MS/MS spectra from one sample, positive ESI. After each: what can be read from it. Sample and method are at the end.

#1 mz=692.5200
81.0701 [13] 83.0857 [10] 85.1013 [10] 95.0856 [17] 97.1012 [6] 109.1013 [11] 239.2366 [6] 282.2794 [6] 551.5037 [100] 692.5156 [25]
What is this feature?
phosphatidylethanolamine; PE 32:0; C37H74NO8P; [M+H]+. Only the total of carbons and double bonds is known. Eluted at 19.8 min.
Peak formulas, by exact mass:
m/z 81.0701 C6H9+
m/z 83.0857 C6H11+
m/z 85.1013 C6H13+
m/z 95.0856 C7H11+
m/z 97.1012 C7H13+
m/z 109.1013 C8H13+
m/z 239.2366 C16H31O+
m/z 282.2794 C18H36NO+
m/z 551.5037 C35H67O4+
m/z 692.5156 C37H75NO8P+ precursor

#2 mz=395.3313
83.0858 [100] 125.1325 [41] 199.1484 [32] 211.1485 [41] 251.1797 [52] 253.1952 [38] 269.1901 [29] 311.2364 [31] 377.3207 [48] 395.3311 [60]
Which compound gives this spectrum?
Ion formula C28H43O+; adduct and structure open. Eluted at 19.9 min.
Peak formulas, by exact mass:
m/z 83.0858 C6H11+
m/z 125.1325 C9H17+
m/z 199.1484 C15H19+
m/z 211.1485 C16H19+
m/z 251.1797 C19H23+
m/z 253.1952 C19H25+
m/z 269.1901 C19H25O+
m/z 311.2364 C22H31O+ loss of C6H12
m/z 377.3207 C28H41+ loss of H2O
m/z 395.3311 C28H43O+ precursor
Possible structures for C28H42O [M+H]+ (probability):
0.10 CC(C)C(C)C=CC(C)C1CC=C2C3=C(CCC21C)C1(C)CCC(O)CC1=CC3
0.90 not listed

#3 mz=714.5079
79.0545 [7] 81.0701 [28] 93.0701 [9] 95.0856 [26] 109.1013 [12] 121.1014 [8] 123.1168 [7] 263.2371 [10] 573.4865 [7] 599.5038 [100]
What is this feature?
Ion formula C39H73NO8P+; adduct and structure open. Class: Glycerophospholipids. Eluted at 19.9 min.
Peak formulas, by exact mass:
m/z 79.0545 C6H7+
m/z 81.0701 C6H9+
m/z 93.0701 C7H9+
m/z 95.0856 C7H11+
m/z 109.1013 C8H13+
m/z 121.1014 C9H13+
m/z 123.1168 C9H15+
m/z 263.2371 C18H31O+
m/z 573.4865 C37H65O4+

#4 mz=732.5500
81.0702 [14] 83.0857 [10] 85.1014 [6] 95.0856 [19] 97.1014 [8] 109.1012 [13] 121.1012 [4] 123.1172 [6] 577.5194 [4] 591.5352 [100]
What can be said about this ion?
Ion formula C40H79NO8P+; adduct and structure open. Class: Glycerophospholipids. Eluted at 19.9 min.
Peak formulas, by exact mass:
m/z 81.0702 C6H9+
m/z 83.0857 C6H11+
m/z 85.1014 C6H13+
m/z 95.0856 C7H11+
m/z 97.1014 C7H13+
m/z 109.1012 C8H13+
m/z 121.1012 C9H13+
m/z 123.1172 C9H15+
m/z 577.5194 C37H69O4+
m/z 591.5352 C38H71O4+

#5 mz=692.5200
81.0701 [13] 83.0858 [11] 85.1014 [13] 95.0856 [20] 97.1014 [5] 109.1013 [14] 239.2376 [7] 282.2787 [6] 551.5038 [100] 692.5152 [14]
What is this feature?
Lipid: PE 32:0 (C37H74NO8P, [M+H]+). Eluted at 19.9 min.
Peak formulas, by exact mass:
m/z 81.0701 C6H9+
m/z 83.0858 C6H11+
m/z 85.1014 C6H13+
m/z 95.0856 C7H11+
m/z 97.1014 C7H13+
m/z 109.1013 C8H13+
m/z 239.2376 C16H31O+
m/z 282.2787 C18H36NO+
m/z 551.5038 C35H67O4+
m/z 692.5152 C37H75NO8P+ precursor

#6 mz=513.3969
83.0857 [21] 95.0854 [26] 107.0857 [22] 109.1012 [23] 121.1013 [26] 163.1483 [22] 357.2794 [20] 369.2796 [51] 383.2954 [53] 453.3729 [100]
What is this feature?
Ion formula C33H53O4+; adduct and structure open. Eluted at 19.9 min.
Peak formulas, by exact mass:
m/z 83.0857 C6H11+
m/z 95.0854 C7H11+
m/z 107.0857 C8H11+
m/z 109.1012 C8H13+
m/z 121.1013 C9H13+
m/z 163.1483 C12H19+
m/z 357.2794 C24H37O2+
m/z 369.2796 C25H37O2+
m/z 383.2954 C26H39O2+
m/z 453.3729 C31H49O2+ loss of C2H4O2

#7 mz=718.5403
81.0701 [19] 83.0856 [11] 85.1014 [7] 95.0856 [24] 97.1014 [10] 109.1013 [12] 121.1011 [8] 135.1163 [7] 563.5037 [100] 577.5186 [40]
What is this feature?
[M+H]+ of PE 34:1, C39H76NO8P (rule-based lipid annotation). Eluted at 19.9 min.
Peak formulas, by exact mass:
m/z 81.0701 C6H9+
m/z 83.0856 C6H11+
m/z 85.1014 C6H13+
m/z 95.0856 C7H11+
m/z 97.1014 C7H13+
m/z 109.1013 C8H13+
m/z 121.1011 C9H13+
m/z 135.1163 C10H15+
m/z 563.5037 C36H67O4+
m/z 577.5186 C37H69O4+

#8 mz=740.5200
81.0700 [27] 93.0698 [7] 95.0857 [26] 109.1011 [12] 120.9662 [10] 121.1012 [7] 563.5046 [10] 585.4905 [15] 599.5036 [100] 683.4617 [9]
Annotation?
PE 36:4, C41H74NO8P, [M+H]+; phosphatidylethanolamine by its class-specific fragments. Eluted at 19.9 min.
Peak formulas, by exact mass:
m/z 81.0700 C6H9+
m/z 93.0698 C7H9+
m/z 95.0857 C7H11+
m/z 109.1011 C8H13+
m/z 121.1012 C9H13+
m/z 563.5046 C36H67O4+
m/z 585.4905 C38H65O4+
m/z 599.5036 C39H67O4+
m/z 683.4617 C38H68O8P+ loss of C3H7N

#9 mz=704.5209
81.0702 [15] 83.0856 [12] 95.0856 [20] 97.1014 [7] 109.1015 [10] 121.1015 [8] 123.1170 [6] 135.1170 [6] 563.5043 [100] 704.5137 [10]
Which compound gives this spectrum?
Fragments are those of a phosphatidylethanolamine. Mass fits PE 33:1, C38H74NO8P, as [M+H]+. Sum composition; the individual chains are not resolved. Eluted at 19.9 min.
Peak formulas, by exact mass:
m/z 81.0702 C6H9+
m/z 83.0856 C6H11+
m/z 95.0856 C7H11+
m/z 97.1014 C7H13+
m/z 109.1015 C8H13+
m/z 121.1015 C9H13+
m/z 123.1170 C9H15+
m/z 135.1170 C10H15+
m/z 563.5043 C36H67O4+

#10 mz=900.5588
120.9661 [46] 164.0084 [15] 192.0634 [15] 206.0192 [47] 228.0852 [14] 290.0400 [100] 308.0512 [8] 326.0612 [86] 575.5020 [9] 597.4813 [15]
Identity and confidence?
Ion C45H84NNaO13P+, likely [M+Na]+ of C45H84NO13P; structure open. Eluted at 19.9 min.
Peak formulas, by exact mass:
m/z 164.0084 C2H8NNaO4P+
m/z 192.0634 C8H11NNaO3+
m/z 206.0192 C4H10NNaO5P+
m/z 228.0852 C8H15NNaO5+
m/z 290.0400 C8H14NNaO7P+
Possible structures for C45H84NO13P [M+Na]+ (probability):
0.21 CCCCCC=CCC=CCCCCCCCC(=O)OC(COC(=O)CCCCCCCCCCCCCCC)COP(=O)(O)OCCNCC1(O)OCC(O)C(O)C1O
0.04 CCCCCC=CCC=CCCCCCCCC(=O)OC(COC(=O)CCCCCCCCCCCCCCC)COP(=O)(O)OCCNC1OC(CO)C(O)C(O)C1O
0.75 not listed

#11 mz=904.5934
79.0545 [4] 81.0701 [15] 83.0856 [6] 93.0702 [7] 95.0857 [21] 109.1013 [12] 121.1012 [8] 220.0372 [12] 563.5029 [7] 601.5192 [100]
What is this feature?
Ion C47H87NO13P+, likely [M+H]+ of C47H86NO13P; structure open. Class: Glycerophospholipids. Eluted at 19.9 min.
Peak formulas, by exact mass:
m/z 79.0545 C6H7+
m/z 81.0701 C6H9+
m/z 83.0856 C6H11+
m/z 93.0702 C7H9+
m/z 95.0857 C7H11+
m/z 109.1013 C8H13+
m/z 121.1012 C9H13+
m/z 220.0372 C7H11NO5P+
m/z 563.5029 C36H67O4+
m/z 601.5192 C39H69O4+
Possible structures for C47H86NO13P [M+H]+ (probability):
0.21 CCCCCC=CCC=CCCCCCCCC(=O)OC(COC(=O)CCCCCCCC=CCCCCCCCC)COP(=O)(O)OCCNCC1(O)OCC(O)C(O)C1O (in silico)
0.06 CCCCCC=CCC=CCC=CCCCCCCC(=O)OC(COC(=O)CCCCCCCCCCCCCCC)COP(=O)(O)OCCNCC1(O)OCC(O)C(O)C1O
0.73 not listed

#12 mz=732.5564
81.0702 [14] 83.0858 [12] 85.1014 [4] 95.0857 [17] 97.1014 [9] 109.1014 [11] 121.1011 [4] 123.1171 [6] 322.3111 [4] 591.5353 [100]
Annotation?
phosphatidylethanolamine; PE 35:1; C40H78NO8P; [M+H]+. Eluted at 19.9 min.
Peak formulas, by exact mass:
m/z 81.0702 C6H9+
m/z 83.0858 C6H11+
m/z 85.1014 C6H13+
m/z 95.0857 C7H11+
m/z 97.1014 C7H13+
m/z 109.1014 C8H13+
m/z 121.1011 C9H13+
m/z 123.1171 C9H15+
m/z 322.3111 C21H40NO+
m/z 591.5353 C38H71O4+

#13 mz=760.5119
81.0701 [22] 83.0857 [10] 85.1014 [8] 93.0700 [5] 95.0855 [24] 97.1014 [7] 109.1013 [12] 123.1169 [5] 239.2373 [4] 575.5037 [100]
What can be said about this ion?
PS 34:2, C40H74NO10P, [M+H]+; phosphatidylserine by its class-specific fragments. Eluted at 19.9 min.
Peak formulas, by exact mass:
m/z 81.0701 C6H9+
m/z 83.0857 C6H11+
m/z 85.1014 C6H13+
m/z 93.0700 C7H9+
m/z 95.0855 C7H11+
m/z 97.1014 C7H13+
m/z 109.1013 C8H13+
m/z 123.1169 C9H15+
m/z 239.2373 C16H31O+
m/z 575.5037 C37H67O4+

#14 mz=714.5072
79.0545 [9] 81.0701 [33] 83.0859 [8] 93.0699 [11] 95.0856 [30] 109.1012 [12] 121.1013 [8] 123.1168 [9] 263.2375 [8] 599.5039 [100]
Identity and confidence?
Lipid PE 32:0 (C37H74NO8P, [M+Na]+); chains and positions are not fixed. This ion alone may not settle the call. Eluted at 20.0 min.
Peak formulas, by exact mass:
m/z 79.0545 C6H7+
m/z 81.0701 C6H9+
m/z 83.0859 C6H11+
m/z 93.0699 C7H9+
m/z 95.0856 C7H11+
m/z 109.1012 C8H13+
m/z 121.1013 C9H13+
m/z 123.1168 C9H15+
m/z 263.2375 C18H31O+

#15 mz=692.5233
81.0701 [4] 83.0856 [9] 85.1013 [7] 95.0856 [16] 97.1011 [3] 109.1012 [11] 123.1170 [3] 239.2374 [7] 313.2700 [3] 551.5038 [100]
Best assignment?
phosphatidylethanolamine; PE 32:0; C37H74NO8P; [M+H]+. Eluted at 20.0 min.
Peak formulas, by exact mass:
m/z 81.0701 C6H9+
m/z 83.0856 C6H11+
m/z 85.1013 C6H13+
m/z 95.0856 C7H11+
m/z 109.1012 C8H13+
m/z 239.2374 C16H31O+
m/z 551.5038 C35H67O4+

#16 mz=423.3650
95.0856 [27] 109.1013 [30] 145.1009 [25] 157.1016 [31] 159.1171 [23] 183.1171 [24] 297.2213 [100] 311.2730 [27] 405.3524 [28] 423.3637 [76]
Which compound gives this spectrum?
Ion formula C30H47O+; adduct and structure open. Eluted at 20.0 min.
Peak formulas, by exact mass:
m/z 95.0856 C7H11+
m/z 109.1013 C8H13+
m/z 145.1009 C11H13+
m/z 157.1016 C12H13+
m/z 159.1171 C12H15+
m/z 183.1171 C14H15+
m/z 297.2213 C21H29O+
m/z 311.2730 C23H35+
m/z 405.3524 C30H45+ loss of H2O
m/z 423.3637 C30H47O+ precursor

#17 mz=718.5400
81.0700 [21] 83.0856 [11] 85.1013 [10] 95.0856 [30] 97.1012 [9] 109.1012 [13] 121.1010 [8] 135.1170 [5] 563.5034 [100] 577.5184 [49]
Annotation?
Level 3: PE 34:1 | C39H76NO8P | [M+H]+. Eluted at 20.0 min.
Peak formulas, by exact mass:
m/z 81.0700 C6H9+
m/z 83.0856 C6H11+
m/z 85.1013 C6H13+
m/z 95.0856 C7H11+
m/z 97.1012 C7H13+
m/z 109.1012 C8H13+
m/z 121.1010 C9H13+
m/z 135.1170 C10H15+
m/z 563.5034 C36H67O4+
m/z 577.5184 C37H69O4+

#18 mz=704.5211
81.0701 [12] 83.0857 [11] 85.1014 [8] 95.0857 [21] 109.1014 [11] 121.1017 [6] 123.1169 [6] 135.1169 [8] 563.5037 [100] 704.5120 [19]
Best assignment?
[M+H]+ of PE 33:1, C38H74NO8P (rule-based lipid annotation). Eluted at 20.0 min.
Peak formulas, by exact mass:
m/z 81.0701 C6H9+
m/z 83.0857 C6H11+
m/z 85.1014 C6H13+
m/z 95.0857 C7H11+
m/z 109.1014 C8H13+
m/z 121.1017 C9H13+
m/z 123.1169 C9H15+
m/z 135.1169 C10H15+
m/z 563.5037 C36H67O4+

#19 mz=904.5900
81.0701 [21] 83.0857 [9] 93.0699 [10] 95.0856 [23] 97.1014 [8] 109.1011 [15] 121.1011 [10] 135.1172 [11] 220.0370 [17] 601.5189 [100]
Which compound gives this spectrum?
Ion C47H87NO13P+, likely [M+H]+ of C47H86NO13P; structure open. Class: Glycerophospholipids. Eluted at 20.0 min.
Peak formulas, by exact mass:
m/z 81.0701 C6H9+
m/z 83.0857 C6H11+
m/z 93.0699 C7H9+
m/z 95.0856 C7H11+
m/z 97.1014 C7H13+
m/z 109.1011 C8H13+
m/z 121.1011 C9H13+
m/z 135.1172 C10H15+
m/z 220.0370 C7H11NO5P+
m/z 601.5189 C39H69O4+
Possible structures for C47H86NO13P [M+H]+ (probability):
0.21 CCCCCC=CCC=CCCCCCCCC(=O)OC(COC(=O)CCCCCCCC=CCCCCCCCC)COP(=O)(O)OCCNCC1(O)OCC(O)C(O)C1O (in silico)
0.06 CCCCCC=CCC=CCC=CCCCCCCC(=O)OC(COC(=O)CCCCCCCCCCCCCCC)COP(=O)(O)OCCNCC1(O)OCC(O)C(O)C1O
0.73 not listed

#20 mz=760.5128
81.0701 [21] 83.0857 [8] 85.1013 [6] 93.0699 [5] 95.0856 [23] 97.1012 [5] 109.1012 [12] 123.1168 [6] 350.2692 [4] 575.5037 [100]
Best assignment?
[M+H]+ of PS 34:2, C40H74NO10P (rule-based lipid annotation). Eluted at 20.0 min.
Peak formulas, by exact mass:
m/z 81.0701 C6H9+
m/z 83.0857 C6H11+
m/z 85.1013 C6H13+
m/z 93.0699 C7H9+
m/z 95.0856 C7H11+
m/z 97.1012 C7H13+
m/z 109.1012 C8H13+
m/z 123.1168 C9H15+
m/z 350.2692 C21H36NO3+
m/z 575.5037 C37H67O4+

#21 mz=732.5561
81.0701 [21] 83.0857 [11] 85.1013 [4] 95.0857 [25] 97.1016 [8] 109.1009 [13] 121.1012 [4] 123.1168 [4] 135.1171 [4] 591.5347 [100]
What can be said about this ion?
[M+H]+ of PE 35:1, C40H78NO8P (rule-based lipid annotation). Eluted at 20.0 min.
Peak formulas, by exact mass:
m/z 81.0701 C6H9+
m/z 83.0857 C6H11+
m/z 95.0857 C7H11+
m/z 97.1016 C7H13+
m/z 109.1009 C8H13+
m/z 591.5347 C38H71O4+

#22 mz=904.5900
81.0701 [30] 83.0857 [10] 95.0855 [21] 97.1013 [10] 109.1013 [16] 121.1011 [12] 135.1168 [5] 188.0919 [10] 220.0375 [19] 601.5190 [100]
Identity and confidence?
Ion C47H87NO13P+, likely [M+H]+ of C47H86NO13P; structure open. Class: Glycerophospholipids. Eluted at 20.1 min.
Peak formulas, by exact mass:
m/z 81.0701 C6H9+
m/z 83.0857 C6H11+
m/z 95.0855 C7H11+
m/z 97.1013 C7H13+
m/z 109.1013 C8H13+
m/z 121.1011 C9H13+
m/z 135.1168 C10H15+
m/z 188.0919 C8H14NO4+
m/z 220.0375 C7H11NO5P+
m/z 601.5190 C39H69O4+
Possible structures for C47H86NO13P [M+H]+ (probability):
0.21 CCCCCC=CCC=CCCCCCCCC(=O)OC(COC(=O)CCCCCCCC=CCCCCCCCC)COP(=O)(O)OCCNCC1(O)OCC(O)C(O)C1O (in silico)
0.06 CCCCCC=CCC=CCC=CCCCCCCC(=O)OC(COC(=O)CCCCCCCCCCCCCCC)COP(=O)(O)OCCNCC1(O)OCC(O)C(O)C1O
0.73 not listed

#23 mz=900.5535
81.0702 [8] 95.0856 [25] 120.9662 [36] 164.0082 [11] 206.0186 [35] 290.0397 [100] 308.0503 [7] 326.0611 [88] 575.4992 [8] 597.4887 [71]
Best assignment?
Ion C45H84NNaO13P+, likely [M+Na]+ of C45H84NO13P; structure open. Class: Glycerophospholipids. Eluted at 20.1 min.
Peak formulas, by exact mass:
m/z 81.0702 C6H9+
m/z 95.0856 C7H11+
m/z 164.0082 C2H8NNaO4P+
m/z 206.0186 C4H10NNaO5P+
m/z 290.0397 C8H14NNaO7P+
m/z 575.4992 C35H68NaO4+
Possible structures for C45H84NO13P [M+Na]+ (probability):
0.21 CCCCCC=CCC=CCCCCCCCC(=O)OC(COC(=O)CCCCCCCCCCCCCCC)COP(=O)(O)OCCNCC1(O)OCC(O)C(O)C1O
0.04 CCCCCC=CCC=CCCCCCCCC(=O)OC(COC(=O)CCCCCCCCCCCCCCC)COP(=O)(O)OCCNC1OC(CO)C(O)C(O)C1O
0.75 not listed

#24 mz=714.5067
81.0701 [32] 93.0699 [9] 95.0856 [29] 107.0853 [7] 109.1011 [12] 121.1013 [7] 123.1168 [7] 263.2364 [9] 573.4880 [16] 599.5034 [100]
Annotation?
Ion formula C39H73NO8P+; adduct and structure open. Class: Glycerophospholipids. Eluted at 20.1 min.
Peak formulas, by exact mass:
m/z 81.0701 C6H9+
m/z 93.0699 C7H9+
m/z 95.0856 C7H11+
m/z 107.0853 C8H11+
m/z 109.1011 C8H13+
m/z 121.1013 C9H13+
m/z 123.1168 C9H15+
m/z 263.2364 C18H31O+
m/z 573.4880 C37H65O4+

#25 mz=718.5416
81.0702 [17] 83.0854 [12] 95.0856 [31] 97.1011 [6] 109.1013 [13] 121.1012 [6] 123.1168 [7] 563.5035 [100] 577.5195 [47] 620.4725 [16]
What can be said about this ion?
Fragments are those of a phosphatidylethanolamine. Mass fits PE 34:1, C39H76NO8P, as [M+H]+. Sum composition; the individual chains are not resolved. Eluted at 20.1 min.
Peak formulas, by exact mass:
m/z 81.0702 C6H9+
m/z 83.0854 C6H11+
m/z 95.0856 C7H11+
m/z 97.1011 C7H13+
m/z 109.1013 C8H13+
m/z 121.1012 C9H13+
m/z 123.1168 C9H15+
m/z 563.5035 C36H67O4+
m/z 577.5195 C37H69O4+

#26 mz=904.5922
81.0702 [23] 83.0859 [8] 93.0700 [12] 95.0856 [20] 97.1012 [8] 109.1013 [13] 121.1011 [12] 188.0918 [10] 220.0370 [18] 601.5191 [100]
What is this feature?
Ion C47H87NO13P+, likely [M+H]+ of C47H86NO13P; structure open. Eluted at 20.2 min.
Peak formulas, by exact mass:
m/z 81.0702 C6H9+
m/z 83.0859 C6H11+
m/z 93.0700 C7H9+
m/z 95.0856 C7H11+
m/z 97.1012 C7H13+
m/z 109.1013 C8H13+
m/z 121.1011 C9H13+
m/z 188.0918 C8H14NO4+
m/z 220.0370 C7H11NO5P+
m/z 601.5191 C39H69O4+
Possible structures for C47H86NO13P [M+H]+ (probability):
0.21 CCCCCC=CCC=CCCCCCCCC(=O)OC(COC(=O)CCCCCCCC=CCCCCCCCC)COP(=O)(O)OCCNCC1(O)OCC(O)C(O)C1O (in silico)
0.06 CCCCCC=CCC=CCC=CCCCCCCC(=O)OC(COC(=O)CCCCCCCCCCCCCCC)COP(=O)(O)OCCNCC1(O)OCC(O)C(O)C1O
0.73 not listed

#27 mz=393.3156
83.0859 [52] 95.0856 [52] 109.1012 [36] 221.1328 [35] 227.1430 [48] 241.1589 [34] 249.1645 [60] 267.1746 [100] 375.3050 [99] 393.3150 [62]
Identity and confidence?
Ion formula C28H41O+; adduct and structure open. Eluted at 20.2 min.
Peak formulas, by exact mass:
m/z 83.0859 C6H11+
m/z 95.0856 C7H11+
m/z 109.1012 C8H13+
m/z 221.1328 C17H17+
m/z 227.1430 C16H19O+
m/z 241.1589 C17H21O+
m/z 249.1645 C19H21+
m/z 267.1746 C19H23O+
m/z 375.3050 C28H39+ loss of H2O
m/z 393.3150 C28H41O+ precursor

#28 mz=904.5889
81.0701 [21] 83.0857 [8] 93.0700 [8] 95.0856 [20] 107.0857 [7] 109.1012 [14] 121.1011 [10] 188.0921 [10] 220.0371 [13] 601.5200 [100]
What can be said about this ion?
Ion C47H87NO13P+, likely [M+H]+ of C47H86NO13P; structure open. Eluted at 20.2 min.
Peak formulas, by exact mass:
m/z 81.0701 C6H9+
m/z 83.0857 C6H11+
m/z 93.0700 C7H9+
m/z 95.0856 C7H11+
m/z 107.0857 C8H11+
m/z 109.1012 C8H13+
m/z 121.1011 C9H13+
m/z 188.0921 C8H14NO4+
m/z 220.0371 C7H11NO5P+
m/z 601.5200 C39H69O4+
Possible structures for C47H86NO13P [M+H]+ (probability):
0.21 CCCCCC=CCC=CCCCCCCCC(=O)OC(COC(=O)CCCCCCCC=CCCCCCCCC)COP(=O)(O)OCCNCC1(O)OCC(O)C(O)C1O (in silico)
0.06 CCCCCC=CCC=CCC=CCCCCCCC(=O)OC(COC(=O)CCCCCCCCCCCCCCC)COP(=O)(O)OCCNCC1(O)OCC(O)C(O)C1O
0.73 not listed

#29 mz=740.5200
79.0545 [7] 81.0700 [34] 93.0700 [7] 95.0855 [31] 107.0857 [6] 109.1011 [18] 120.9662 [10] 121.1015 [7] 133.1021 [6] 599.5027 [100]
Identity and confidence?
PE 36:4, C41H74NO8P, [M+H]+; phosphatidylethanolamine by its class-specific fragments. Eluted at 20.2 min.
Peak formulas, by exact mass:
m/z 79.0545 C6H7+
m/z 81.0700 C6H9+
m/z 93.0700 C7H9+
m/z 95.0855 C7H11+
m/z 107.0857 C8H11+
m/z 109.1011 C8H13+
m/z 121.1015 C9H13+
m/z 133.1021 C10H13+
m/z 599.5027 C39H67O4+

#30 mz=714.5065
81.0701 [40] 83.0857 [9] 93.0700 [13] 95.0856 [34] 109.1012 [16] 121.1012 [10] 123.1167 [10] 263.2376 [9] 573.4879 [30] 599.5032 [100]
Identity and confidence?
Ion formula C39H73NO8P+; adduct and structure open. Eluted at 20.2 min.
Peak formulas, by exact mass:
m/z 81.0701 C6H9+
m/z 83.0857 C6H11+
m/z 93.0700 C7H9+
m/z 95.0856 C7H11+
m/z 109.1012 C8H13+
m/z 121.1012 C9H13+
m/z 123.1167 C9H15+
m/z 263.2376 C18H31O+
m/z 573.4879 C37H65O4+

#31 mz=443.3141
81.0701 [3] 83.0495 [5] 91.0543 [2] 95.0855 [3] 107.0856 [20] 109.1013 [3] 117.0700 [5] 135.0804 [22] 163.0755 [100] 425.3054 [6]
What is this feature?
Ion formula C28H43O4+; adduct and structure open. Eluted at 20.2 min.
Peak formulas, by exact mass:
m/z 83.0495 C5H7O+
m/z 107.0856 C8H11+
m/z 117.0700 C9H9+
m/z 135.0804 C9H11O+
m/z 163.0755 C10H11O2+
m/z 425.3054 C28H41O3+ loss of H2O

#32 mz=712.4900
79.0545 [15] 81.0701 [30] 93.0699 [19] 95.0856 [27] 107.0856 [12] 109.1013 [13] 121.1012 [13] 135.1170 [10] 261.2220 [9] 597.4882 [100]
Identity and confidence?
Ion formula C39H71NO8P+; adduct and structure open. Class: Glycerophospholipids. Eluted at 20.2 min.
Peak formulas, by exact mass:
m/z 79.0545 C6H7+
m/z 81.0701 C6H9+
m/z 93.0699 C7H9+
m/z 95.0856 C7H11+
m/z 107.0856 C8H11+
m/z 109.1013 C8H13+
m/z 121.1012 C9H13+
m/z 135.1170 C10H15+
m/z 261.2220 C18H29O+

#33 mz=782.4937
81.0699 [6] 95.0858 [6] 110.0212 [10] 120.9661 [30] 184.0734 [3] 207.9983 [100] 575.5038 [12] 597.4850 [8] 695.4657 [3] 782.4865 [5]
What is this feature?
Ion C40H74NNaO10P+, likely [M+Na]+ of C40H74NO10P; structure open. Class: Glycerophospholipids. Eluted at 20.2 min.
Peak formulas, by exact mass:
m/z 81.0699 C6H9+
m/z 95.0858 C7H11+
m/z 110.0212 C3H5NNaO2+
m/z 207.9983 C3H8NNaO6P+
m/z 782.4865 C40H74NNaO10P+ precursor

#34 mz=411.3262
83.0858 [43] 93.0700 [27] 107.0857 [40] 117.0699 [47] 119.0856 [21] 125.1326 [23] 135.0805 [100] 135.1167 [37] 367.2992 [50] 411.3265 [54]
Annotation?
Ion formula C28H43O2+; adduct and structure open. Class: Steroids and steroid derivatives. Eluted at 20.2 min.
Peak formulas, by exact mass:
m/z 83.0858 C6H11+
m/z 93.0700 C7H9+
m/z 107.0857 C8H11+
m/z 117.0699 C9H9+
m/z 119.0856 C9H11+
m/z 125.1326 C9H17+
m/z 135.0805 C9H11O+
m/z 135.1167 C10H15+
m/z 367.2992 C26H39O+ loss of C2H4O
m/z 411.3265 C28H43O2+ precursor
Possible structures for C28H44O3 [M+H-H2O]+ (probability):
0.08 Ergosterol peroxide, CC(C)C(C)C=CC(C)C1CCC2C1(C)CCC1C23C=CC2(CC(O)CCC12C)OO3
0.05 CC(C)C(C)C=CC(C)C1CCC2C(=CC3OOCC4=C3CC(O)CC4)CCCC21C
0.87 not listed

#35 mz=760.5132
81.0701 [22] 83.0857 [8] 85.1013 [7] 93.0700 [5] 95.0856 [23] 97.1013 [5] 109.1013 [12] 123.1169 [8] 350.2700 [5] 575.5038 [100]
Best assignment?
Lipid: PS 34:2 (C40H74NO10P, [M+H]+). Eluted at 20.2 min.
Peak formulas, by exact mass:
m/z 81.0701 C6H9+
m/z 83.0857 C6H11+
m/z 85.1013 C6H13+
m/z 93.0700 C7H9+
m/z 95.0856 C7H11+
m/z 97.1013 C7H13+
m/z 109.1013 C8H13+
m/z 123.1169 C9H15+
m/z 350.2700 C21H36NO3+
m/z 575.5038 C37H67O4+

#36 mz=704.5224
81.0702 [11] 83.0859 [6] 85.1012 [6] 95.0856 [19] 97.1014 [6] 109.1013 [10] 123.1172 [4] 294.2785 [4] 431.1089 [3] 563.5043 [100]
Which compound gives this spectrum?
Lipid: PE 33:1 (C38H74NO8P, [M+H]+). Only the total of carbons and double bonds is known. Eluted at 20.2 min.
Peak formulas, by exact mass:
m/z 81.0702 C6H9+
m/z 83.0859 C6H11+
m/z 85.1012 C6H13+
m/z 95.0856 C7H11+
m/z 97.1014 C7H13+
m/z 109.1013 C8H13+
m/z 563.5043 C36H67O4+

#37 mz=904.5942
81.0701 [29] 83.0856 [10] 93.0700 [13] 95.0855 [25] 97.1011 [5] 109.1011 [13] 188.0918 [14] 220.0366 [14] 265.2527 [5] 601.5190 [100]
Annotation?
Ion C47H87NO13P+, likely [M+H]+ of C47H86NO13P; structure open. Eluted at 20.3 min.
Peak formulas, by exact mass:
m/z 81.0701 C6H9+
m/z 83.0856 C6H11+
m/z 93.0700 C7H9+
m/z 95.0855 C7H11+
m/z 97.1011 C7H13+
m/z 109.1011 C8H13+
m/z 188.0918 C8H14NO4+
m/z 220.0366 C7H11NO5P+
m/z 265.2527 C18H33O+
m/z 601.5190 C39H69O4+
Possible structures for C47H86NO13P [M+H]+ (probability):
0.21 CCCCCC=CCC=CCCCCCCCC(=O)OC(COC(=O)CCCCCCCC=CCCCCCCCC)COP(=O)(O)OCCNCC1(O)OCC(O)C(O)C1O (in silico)
0.06 CCCCCC=CCC=CCC=CCCCCCCC(=O)OC(COC(=O)CCCCCCCCCCCCCCC)COP(=O)(O)OCCNCC1(O)OCC(O)C(O)C1O
0.73 not listed

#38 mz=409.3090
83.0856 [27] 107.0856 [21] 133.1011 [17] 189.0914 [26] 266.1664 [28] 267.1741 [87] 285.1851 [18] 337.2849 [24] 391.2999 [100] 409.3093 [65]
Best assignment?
Ion formula C28H41O2+; adduct and structure open. Eluted at 20.3 min.
Peak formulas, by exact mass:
m/z 83.0856 C6H11+
m/z 107.0856 C8H11+
m/z 133.1011 C10H13+
m/z 189.0914 C12H13O2+
m/z 266.1664 C19H22O+•
m/z 267.1741 C19H23O+
m/z 285.1851 C19H25O2+
m/z 391.2999 C28H39O+ loss of H2O
m/z 409.3093 C28H41O2+ precursor
Possible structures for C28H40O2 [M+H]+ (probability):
0.10 CC(C)C(C)C=CC(C)C1CCC2=C3C=CC4=CC(=O)CCC4(C)C3(O)CCC21C
0.04 CC(C)C(C)C=CC(C)C1CC(O)C2C3=C(CCC12C)C1(C)CCC=CC1=CC3=O (in silico)
0.03 CC(C)C(C)C=CC(C)C1CCC2(O)C3=CC=C4CC(=O)CCC4(C)C3=CCC12C (in silico)
0.83 not listed

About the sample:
Source: Fusarium culmorum
MS platform: Q-Exactive
Study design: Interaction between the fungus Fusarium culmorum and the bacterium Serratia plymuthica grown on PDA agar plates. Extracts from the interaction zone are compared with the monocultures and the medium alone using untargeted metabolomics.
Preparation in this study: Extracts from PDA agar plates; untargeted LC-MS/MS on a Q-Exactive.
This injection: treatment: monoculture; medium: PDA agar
Project: Fusarium - Serratia Interaction
Tags: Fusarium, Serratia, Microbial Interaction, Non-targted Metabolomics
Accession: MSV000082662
